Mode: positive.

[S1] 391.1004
89.0385:4 "C7H5+"
117.0314:10 "C6H6NaO+"
124.9927:3
134.0389:4
142.9991:6
145.0292:59
146.0327:7
149.0594:11 "C9H9O2+"
161.0123:8
177.0545:92 "C10H9O3+"
178.0588:13
179.0262:8
189.0089:4
197.0446:14 "C9H9O5+ loss of C8H11NaO4"
199.0362:14 "C10H8NaO3+ loss of C7H12O6"
203.0208:8
207.0236:4
215.0525:43 "C7H12NaO6+ loss of C10H8O3"
216.0565:5
217.0491:3
231.0159:5
251.0217:5
267.0375:6
269.0300:5
287.0440:21
288.0463:7
305.0549:3
373.0889:11 "C17H18NaO8+ loss of H2O"
391.0998:100 "C17H20NaO9+ (precursor)"
Call: [M+Na]+ of C17H20O9: 3-O-Feruloylquinic acid, COc1cc(C=CC(=O)OC2CC(O)(C(=O)O)CC(O)C2O)ccc1O, or an isomer much like it. Class: Organooxygen compounds. (p = 0.94). Eluted at 199 s.
Structure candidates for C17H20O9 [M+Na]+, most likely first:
  3-O-Feruloylquinic acid, COc1cc(C=CC(=O)OC2CC(O)(C(=O)O)CC(O)C2O)ccc1O 0.34
  4-Feruloylquinic acid, COc1cc(C=CC(=O)OC2C(O)CC(O)(C(=O)O)CC2O)ccc1O 0.09
  other 0.57

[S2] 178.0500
79.0433:3
95.0486:37 "C6H7O+ loss of C3HNO2"
105.0450:3
106.0278:5 "C6H4NO+ loss of C3H4O2"
107.0361:36 "C6H5NO+•"
108.0198:2
108.0563:3
119.0351:3
122.0594:25 "C7H8NO+ loss of C2O2"
123.0451:10
134.0360:4
135.0312:88 "C7H5NO2+•"
136.0327:7
141.0526:4
149.0443:3
150.0551:100 "C8H8NO2+ loss of CO"
151.0579:10
178.0500:3 "C9H8NO3+ (precursor)"
Call: Ion formula C9H8NO3+; adduct and structure open. (p = 1.00). Eluted at 178 s.

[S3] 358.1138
85.0285:2 "C4H5O2+"
97.0232:2
117.0337:2
122.0579:2
135.0276:3 "C4H7O5+"
145.0283:15
146.0340:2
149.0596:3
150.0546:42 "C8H8NO2+"
151.0582:8
152.0598:2
163.0384:4
164.0451:3
177.0540:25
178.0497:100 "C9H8NO3+ loss of C6H12O6"
179.0532:9
196.0592:7 "C9H10NO4+ loss of C6H10O5"
Call: Tentative: HMBOA + O-Hex (C15H19NO9, [M+H]+), COc1ccc2c(c1)OC(OC1OC(CO)C(O)C(O)C1O)C(=O)N2, or a close isomer. Compound class: Organooxygen compounds. Eluted at 180 s.

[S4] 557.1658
109.0276:3
127.0394:1
145.0275:19 "C9H5O2+"
146.0313:2
149.0614:2
169.0489:24 "C8H9O4+"
170.0508:2
177.0548:100 "C10H9O3+"
178.0580:14
179.0619:2
285.0746:2
286.0795:1
345.0984:2
447.0586:1
487.0887:1
505.1040:1
Call: Ion formula C28H29O12+; adduct and structure open. Class: Cinnamic acids and derivatives. (p = 0.91). Eluted at 337 s.

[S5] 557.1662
109.0280:3
117.0310:3
145.0266:16
149.0600:2
169.0496:23 "C8H9O4+"
170.0518:2
177.0543:100 "C10H9O3+"
178.0575:11
179.0565:2
285.0754:3
303.0894:2
345.0986:2
Call: Ion formula C28H29O12+; adduct and structure open. Class: Cinnamic acids and derivatives. (p = 0.91). Eluted at 309 s.

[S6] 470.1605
103.0548:11 "C8H7+"
131.0187:6
131.0483:100 "C9H7O+"
132.0534:12
162.0235:14 "C8H6N2S+•"
163.0743:32 "C10H11O2+"
179.0468:17
201.0063:6 "C4H9O7S+"
233.0536:6
245.0591:5
308.0930:12 "C15H18NO4S+ loss of C5H10N2O4"
Call: C20H28N3O8S+; most likely C20H27N3O8S as [M+H]+. No structure assigned. (p = 0.99). Eluted at 207 s.
Structure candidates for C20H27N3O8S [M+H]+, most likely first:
  COc1cc(C=CCSCC(NC(=O)CCC(N)C(=O)O)C(=O)NCC(=O)O)ccc1O 0.23
  COc1cc(C=CCNC(CCC(=O)NC(CS)C(=O)NCC(=O)O)C(=O)O)ccc1O (in silico) 0.05
  other 0.72

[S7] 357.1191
85.0293:1
89.0375:1
117.0335:9 "C8H5O+"
118.0360:1
145.0279:55 "C9H5O2+"
146.0315:6
149.0599:8 "C9H9O2+"
163.0370:1
177.0547:100 "C10H9O3+ loss of C6H12O6"
178.0577:11
195.0665:1
321.0946:2
Call: C16H21O9+; most likely C16H20O9 as [M+H]+. No structure assigned. Class: Cinnamic acids and derivatives. (p = 0.99). Eluted at 193 s.
Structure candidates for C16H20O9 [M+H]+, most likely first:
  Feruloyl Hexoside, COc1cc(C=CC(=O)OC2OC(CO)C(O)C(O)C2O)ccc1O 0.20
  HY-N2723, COc1cc(C=CC(=O)OCC2OC(O)C(O)C(O)C2O)ccc1O 0.08
  other 0.72

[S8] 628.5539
127.1123:21 "C8H15O+"
155.1449:8
183.1767:18
211.2028:9
383.3163:58
384.3168:14
405.3036:8
411.3480:100
412.3516:16
433.3277:13
439.3776:34 "C27H51O4+ loss of C10H23NO2"
440.3900:6
467.4086:51 "C29H55O4+ loss of C8H19NO2"
468.4151:7
489.3941:9
625.0364:8
Call: Level 3: TG 34:0 | C37H70O6 | [M+NH4]+. Eluted at 602 s.

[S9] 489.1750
149.0238:100
150.0275:7
189.0537:7 "C11H9O3+"
207.0656:94
208.0682:15
247.0963:8
265.1067:36
266.1118:5
270.0442:5
297.0402:47
298.0445:11
355.0798:17
356.0790:5
373.0933:27
374.1017:14
413.1291:21 "C17H17N8O5+ loss of C2H5FN2"
414.1311:10
471.1643:19 "C19H20FN10O4+ loss of H2O"
Call: Best formula C19H21FN10O5 as [M+H]+; not identified further. Eluted at 353 s.

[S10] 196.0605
79.0421:2
90.0332:1
95.0493:10 "C6H7O+ loss of C3H3NO3"
105.0444:2
107.0363:7
122.0596:13 "C7H8NO+ loss of C2H2O3"
123.0439:3
135.0318:33 "C7H5NO2+•"
136.0359:2
138.0669:6
141.0502:2
150.0546:100 "C8H8NO2+ loss of CH2O2"
151.0572:6
152.0626:1
178.0496:9 "C9H8NO3+ loss of H2O"
179.0465:1
Call: C9H10NO4+; most likely C9H9NO4 as [M+H]+. No structure assigned. (p = 0.98). Eluted at 178 s.
Structure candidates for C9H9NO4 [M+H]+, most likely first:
  2-Hydroxy-7-methoxy-2H-1,4-benzoxazin-3(4H)-one, COc1ccc2c(c1)OC(O)C(=O)N2 0.29
  other 0.71

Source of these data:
Source given for the study: food metagenome
Mass spectrometer: maXis
Study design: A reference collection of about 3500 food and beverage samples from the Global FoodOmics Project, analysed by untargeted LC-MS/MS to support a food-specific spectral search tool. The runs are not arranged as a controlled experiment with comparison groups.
Material: food and beverage
Method: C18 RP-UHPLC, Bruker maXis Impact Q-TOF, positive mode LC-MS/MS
Extract: ethanol
Dataset: Global Foodomics dataset 3500
Accession: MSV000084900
